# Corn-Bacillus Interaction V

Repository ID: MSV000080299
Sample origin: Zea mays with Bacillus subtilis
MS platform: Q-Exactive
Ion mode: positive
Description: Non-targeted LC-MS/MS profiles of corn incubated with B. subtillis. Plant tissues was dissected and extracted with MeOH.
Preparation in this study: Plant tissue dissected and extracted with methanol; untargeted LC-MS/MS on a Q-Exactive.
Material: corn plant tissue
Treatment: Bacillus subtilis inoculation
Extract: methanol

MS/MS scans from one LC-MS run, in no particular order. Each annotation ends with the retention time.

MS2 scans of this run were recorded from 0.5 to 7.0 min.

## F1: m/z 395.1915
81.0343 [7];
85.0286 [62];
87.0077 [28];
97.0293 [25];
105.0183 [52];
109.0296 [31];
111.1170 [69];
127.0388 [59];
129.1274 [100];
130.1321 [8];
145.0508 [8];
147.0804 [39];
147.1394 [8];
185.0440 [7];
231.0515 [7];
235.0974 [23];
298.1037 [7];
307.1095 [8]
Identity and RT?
C17H31O10+; most likely C17H30O10 as [M+H]+. No structure assigned. (p = 0.94). tR 2.5 min.
Peaks: 81.0343 C5H5O+ | 85.0286 C4H5O2+ | 87.0077 C3H3O3+ | 97.0293 C5H5O2+ | 105.0183 C3H5O4+ | 111.1170 C8H15+ | 127.0388 C6H7O3+ | 129.1274 C8H17O+ | 147.0804 C10H11O+ | 185.0440 C8H9O5+

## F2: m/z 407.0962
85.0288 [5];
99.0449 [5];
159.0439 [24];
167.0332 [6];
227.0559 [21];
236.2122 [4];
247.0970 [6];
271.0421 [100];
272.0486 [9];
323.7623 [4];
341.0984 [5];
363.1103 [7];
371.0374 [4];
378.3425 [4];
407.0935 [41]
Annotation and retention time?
C17H20NaO10+; most likely C17H20O10 as [M+Na]+. No structure assigned. (p = 0.96). tR 2.6 min.
Peaks: 85.0288 C4H5O2+ | 99.0449 C5H7O2+ | 159.0439 C10H7O2+ | 167.0332 C8H7O4+ | 227.0559 C10H11O6+ loss of C7H9NaO4 | 247.0970 C14H15O4+ loss of C3H5NaO6 | 271.0421 C9H12NaO8+ loss of C8H8O2 | 407.0935 precursor

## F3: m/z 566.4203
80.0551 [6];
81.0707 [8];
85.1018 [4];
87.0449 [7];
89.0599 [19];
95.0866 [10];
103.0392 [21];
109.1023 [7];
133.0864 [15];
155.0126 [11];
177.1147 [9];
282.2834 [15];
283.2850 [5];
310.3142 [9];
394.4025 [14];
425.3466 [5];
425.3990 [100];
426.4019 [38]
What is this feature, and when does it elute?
Lipid: LPE 24:0 (C29H60NO7P, [M+H]+). tR 5.4 min.
Peaks: 81.0707 C6H9+ | 85.1018 C6H13+ | 87.0449 C4H7O2+ | 95.0866 C7H11+ | 103.0392 C4H7O3+ | 425.3990 C27H53O3+ loss of C2H8NO4P

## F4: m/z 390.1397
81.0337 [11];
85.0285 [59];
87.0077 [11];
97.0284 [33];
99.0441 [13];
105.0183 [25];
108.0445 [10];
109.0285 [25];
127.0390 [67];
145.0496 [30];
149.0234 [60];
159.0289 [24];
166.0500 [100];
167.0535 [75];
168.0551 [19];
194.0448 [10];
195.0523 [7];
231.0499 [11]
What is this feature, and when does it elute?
Ion formula C16H24NO10+; adduct and structure open. (p = 0.99). tR 2.3 min.
Peaks: 81.0337 C5H5O+ | 85.0285 C4H5O2+ | 87.0077 C3H3O3+ | 97.0284 C5H5O2+ | 99.0441 C5H7O2+ | 105.0183 C3H5O4+ | 109.0285 C6H5O2+ | 127.0390 C6H7O3+ | 145.0496 C6H9O4+ | 149.0234 C8H5O3+ | 159.0289 C6H7O5+ | 166.0500 C8H8NO3+ | 194.0448 C9H8NO4+ loss of C7H16O6 | 231.0499 C9H11O7+ loss of C7H13NO3

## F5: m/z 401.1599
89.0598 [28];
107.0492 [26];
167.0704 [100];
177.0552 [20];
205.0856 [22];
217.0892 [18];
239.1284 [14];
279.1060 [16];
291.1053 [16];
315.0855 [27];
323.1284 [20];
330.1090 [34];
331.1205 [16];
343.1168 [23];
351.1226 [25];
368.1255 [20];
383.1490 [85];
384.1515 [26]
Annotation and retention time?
Ion formula C22H25O7+; adduct and structure open. (p = 1.00). tR 2.1 min.
Chance of each structure: syringaresinol, COc1cc(C2OCC3C(c4cc(OC)c(O)c(OC)c4)OCC23)cc(OC)c1O as [M+H-H2O]+ (28%) | COc1cc(-c2oc(-c3cc(OC)c(O)c(OC)c3)c(C)c2C)cc(OC)c1O as [M+H]+ (4%) | none of these (68%)
Peaks: 89.0598 C4H9O2+ | 107.0492 C7H7O+ | 167.0704 C9H11O3+ | 177.0552 C10H9O3+ | 205.0856 C12H13O3+ loss of C10H12O4 | 239.1284 C13H19O4+ loss of C9H6O3 | 315.0855 C17H15O6+ loss of C5H10O | 323.1284 C20H19O4+ loss of C2H6O3 | 330.1090 C18H18O6+• | 343.1168 C19H19O6+ loss of C3H6O | 351.1226 C21H19O5+ loss of CH6O2 | 368.1255 C21H20O6+• | 383.1490 C22H23O6+ loss of H2O

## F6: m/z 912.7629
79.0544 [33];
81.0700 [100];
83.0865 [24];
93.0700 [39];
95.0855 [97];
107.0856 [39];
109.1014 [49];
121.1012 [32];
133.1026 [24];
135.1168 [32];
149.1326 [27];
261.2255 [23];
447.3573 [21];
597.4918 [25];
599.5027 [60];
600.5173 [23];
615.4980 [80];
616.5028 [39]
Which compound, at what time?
Ion formula C57H102NO7+; adduct and structure open. (p = 0.91). tR 6.8 min.
Peaks: 79.0544 C6H7+ | 81.0700 C6H9+ | 83.0865 C6H11+ | 93.0700 C7H9+ | 95.0855 C7H11+ | 107.0856 C8H11+ | 109.1014 C8H13+ | 121.1012 C9H13+ | 135.1168 C10H15+ | 149.1326 C11H17+ | 599.5027 C39H67O4+ | 615.4980 C39H67O5+

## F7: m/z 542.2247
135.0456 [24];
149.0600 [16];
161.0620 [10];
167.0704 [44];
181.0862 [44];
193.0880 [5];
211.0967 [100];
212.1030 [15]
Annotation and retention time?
C25H36NO12+; most likely C25H32O12 as [M+NH4]+. No structure assigned. Another ion of the same compound would help confirm this. (p = 0.91). tR 2.1 min.
Peaks: 149.0600 C9H9O2+ | 167.0704 C9H11O3+ | 181.0862 C10H13O3+ | 211.0967 C11H15O4+

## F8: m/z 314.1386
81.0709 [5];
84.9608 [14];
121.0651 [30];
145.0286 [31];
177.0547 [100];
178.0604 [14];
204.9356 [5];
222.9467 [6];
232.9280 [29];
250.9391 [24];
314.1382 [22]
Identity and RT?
Ion formula C18H20NO4+; adduct and structure open. Likely class: Phenols. (p = 1.00). tR 3.1 min.
Peaks: 81.0709 C6H9+ | 121.0651 C8H9O+ loss of C10H11NO3 | 145.0286 C9H5O2+ loss of C9H15NO2 | 177.0547 C10H9O3+ loss of C8H11NO | 314.1382 precursor

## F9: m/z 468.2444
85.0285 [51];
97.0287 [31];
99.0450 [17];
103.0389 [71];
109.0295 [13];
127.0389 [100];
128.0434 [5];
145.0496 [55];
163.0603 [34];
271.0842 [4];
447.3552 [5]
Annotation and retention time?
C20H38NO11+; most likely C20H34O11 as [M+NH4]+. No structure assigned. (p = 0.99). tR 3.4 min.
Peaks: 85.0285 C4H5O2+ | 97.0287 C5H5O2+ | 99.0450 C5H7O2+ | 103.0389 C4H7O3+ | 109.0295 C6H5O2+ | 127.0389 C6H7O3+ | 145.0496 C6H9O4+ | 163.0603 C6H11O5+

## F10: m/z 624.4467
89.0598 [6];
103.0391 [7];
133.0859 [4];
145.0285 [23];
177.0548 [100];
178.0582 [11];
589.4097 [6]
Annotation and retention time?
C35H62NO8+; most likely C35H58O8 as [M+NH4]+. No structure assigned. Likely class: Cinnamic acids and derivatives. (p = 0.94). tR 5.9 min.
Chance of each structure for C35H58O8 [M+NH4]+: COc1cc(C=CC(=O)OCC(O)COC(=O)CCCCCCCCCCCCCCCCCCCCCO)ccc1O (in silico) (11%) | COc1cc(C=CC(=O)OCCCCCCCCCCCCCCCCCCCCCC(=O)OCC(O)CO)ccc1O (in silico) (5%) | none of these (84%)
Peaks: 103.0391 C4H7O3+ | 145.0285 C9H5O2+ | 177.0548 C10H9O3+ | 589.4097 C35H57O7+ loss of H2O + NH3

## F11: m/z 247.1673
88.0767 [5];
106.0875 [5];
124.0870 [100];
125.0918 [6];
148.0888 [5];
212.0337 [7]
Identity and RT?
Ion formula C12H19N6+; adduct and structure open. (p = 0.97). tR 3.7 min.
Peaks: 124.0870 C6H10N3+ loss of C6H9N3

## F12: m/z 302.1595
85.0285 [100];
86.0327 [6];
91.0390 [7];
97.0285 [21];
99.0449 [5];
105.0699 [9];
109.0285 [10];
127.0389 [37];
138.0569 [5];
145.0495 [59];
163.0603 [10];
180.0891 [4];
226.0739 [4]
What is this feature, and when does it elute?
Phenylethyl 2-Glucoside, OCC1OC(OCCc2ccccc2)C(O)C(O)C1O or a close isomer (C14H20O6, [M+NH4]+). (p = 0.91). tR 2.2 min.
Chance of each structure for C14H20O6 [M+NH4]+: Phenylethyl 2-Glucoside, OCC1OC(OCCc2ccccc2)C(O)C(O)C1O (91%) | none of these (9%)
Peaks: 85.0285 C4H5O2+ | 91.0390 C3H7O3+ | 97.0285 C5H5O2+ | 99.0449 C5H7O2+ | 105.0699 C8H9+ loss of C6H15NO6 | 109.0285 C6H5O2+ loss of C8H19NO4 | 127.0389 C6H7O3+ loss of C8H17NO3 | 145.0495 C6H9O4+ loss of C8H15NO2 | 163.0603 C6H11O5+ loss of C8H13NO

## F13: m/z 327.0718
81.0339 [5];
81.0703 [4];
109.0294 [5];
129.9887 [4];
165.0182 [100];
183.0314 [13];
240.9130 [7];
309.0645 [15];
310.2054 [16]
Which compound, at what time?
Ion formula C14H15O9+; adduct and structure open. (p = 0.94). tR 3.3 min.
Peaks: 81.0339 C5H5O+ | 81.0703 C6H9+ | 109.0294 C6H5O2+ | 165.0182 C8H5O4+ loss of C6H10O5

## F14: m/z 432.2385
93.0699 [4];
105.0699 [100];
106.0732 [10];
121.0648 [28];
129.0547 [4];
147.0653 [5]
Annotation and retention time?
C24H34NO6+; most likely C24H30O6 as [M+NH4]+. No structure assigned. (p = 0.98). tR 4.4 min.
Peaks: 93.0699 C7H9+ | 105.0699 C8H9+ | 121.0648 C8H9O+ | 129.0547 C6H9O3+ | 147.0653 C6H11O4+

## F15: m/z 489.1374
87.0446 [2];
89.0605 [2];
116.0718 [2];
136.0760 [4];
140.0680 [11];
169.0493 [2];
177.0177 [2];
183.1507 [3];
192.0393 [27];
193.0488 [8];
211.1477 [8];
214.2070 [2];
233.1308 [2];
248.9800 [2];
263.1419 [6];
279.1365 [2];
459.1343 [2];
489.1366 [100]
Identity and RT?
C22H26NaO11+; most likely C22H26O11 as [M+Na]+. No structure assigned. (p = 0.95). tR 2.3 min.
Peaks: 87.0446 C4H7O2+ | 89.0605 C4H9O2+ | 169.0493 C8H9O4+ | 177.0177 C9H5O4+ | 192.0393 C8H9NaO4+• | 193.0488 C10H9O4+ | 211.1477 C16H19+ | 279.1365 C17H20NaO2+ | 489.1366 precursor

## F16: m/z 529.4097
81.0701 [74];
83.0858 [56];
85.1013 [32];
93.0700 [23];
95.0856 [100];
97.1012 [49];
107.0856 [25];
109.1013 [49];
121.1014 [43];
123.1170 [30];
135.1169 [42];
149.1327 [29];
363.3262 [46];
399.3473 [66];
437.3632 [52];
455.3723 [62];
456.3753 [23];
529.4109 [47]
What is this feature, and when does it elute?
Ion formula probably C30H57O7+. (p = 0.56). tR 5.6 min.
Peaks: 81.0701 C6H9+ | 83.0858 C6H11+ | 85.1013 C6H13+ | 93.0700 C7H9+ | 95.0856 C7H11+ | 97.1012 C7H13+ | 107.0856 C8H11+ | 109.1013 C8H13+ | 121.1014 C9H13+ | 123.1170 C9H15+ | 135.1169 C10H15+ | 149.1327 C11H17+ | 363.3262 C24H43O2+ loss of C6H14O5 | 399.3473 C24H47O4+ loss of C6H10O3 | 437.3632 C27H49O4+ loss of C3H8O3 | 455.3723 C27H51O5+ loss of C3H6O2 | 529.4109 precursor

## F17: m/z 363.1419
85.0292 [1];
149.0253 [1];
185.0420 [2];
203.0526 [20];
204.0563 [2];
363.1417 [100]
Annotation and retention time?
C17H24NaO7+; most likely C17H24O7 as [M+Na]+. No structure assigned. (p = 0.97). tR 2.3 min.
Peaks: 85.0292 C4H5O2+ | 185.0420 C6H10NaO5+ loss of C11H14O2 | 203.0526 C6H12NaO6+ loss of C11H12O | 363.1417 precursor

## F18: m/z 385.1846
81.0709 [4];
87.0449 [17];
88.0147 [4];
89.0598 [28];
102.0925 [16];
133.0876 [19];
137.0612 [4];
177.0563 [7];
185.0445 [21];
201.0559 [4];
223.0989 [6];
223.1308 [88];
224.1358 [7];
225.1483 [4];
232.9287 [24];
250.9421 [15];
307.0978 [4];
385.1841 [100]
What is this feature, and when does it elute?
C17H30NaO8+; most likely C17H30O8 as [M+Na]+. No structure assigned. Likely class: Fatty Acyls. (p = 0.95). tR 2.7 min.
Peaks: 81.0709 C6H9+ | 87.0449 C4H7O2+ | 89.0598 C4H9O2+ | 185.0445 C8H9O5+ | 223.1308 C11H20NaO3+ loss of C6H10O5 | 225.1483 C13H21O3+ loss of C4H9NaO5 | 385.1841 precursor

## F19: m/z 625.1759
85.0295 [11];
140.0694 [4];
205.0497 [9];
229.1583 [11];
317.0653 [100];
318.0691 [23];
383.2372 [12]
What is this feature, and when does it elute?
Ion formula C28H33O16+; adduct and structure open. Likely class: Flavonoids. (p = 1.00). tR 2.7 min.
Peaks: 85.0295 C4H5O2+ | 205.0497 C11H9O4+ | 229.1583 C16H21O+ | 317.0653 C16H13O7+

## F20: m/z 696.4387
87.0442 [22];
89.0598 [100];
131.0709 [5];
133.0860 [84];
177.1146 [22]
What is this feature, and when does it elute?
Ion formula C30H66NO16+; adduct and structure open. (p = 0.99). tR 2.6 min.
Peaks: 87.0442 C4H7O2+ | 89.0598 C4H9O2+ | 131.0709 C6H11O3+ | 133.0860 C6H13O3+ | 177.1146 C11H15NO+•

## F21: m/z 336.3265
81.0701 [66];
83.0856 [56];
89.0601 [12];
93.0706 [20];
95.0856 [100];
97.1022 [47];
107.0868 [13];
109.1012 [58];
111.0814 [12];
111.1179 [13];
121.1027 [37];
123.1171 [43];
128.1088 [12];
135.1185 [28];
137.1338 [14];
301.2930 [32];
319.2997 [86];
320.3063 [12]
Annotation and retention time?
Ion formula C22H42NO+; adduct and structure open. (p = 0.99). tR 5.9 min.
Peaks: 81.0701 C6H9+ | 83.0856 C6H11+ | 93.0706 C7H9+ | 95.0856 C7H11+ | 97.1022 C7H13+ | 109.1012 C8H13+ | 111.0814 C7H11O+ | 111.1179 C8H15+ | 123.1171 C9H15+ | 319.2997 C22H39O+ loss of NH3
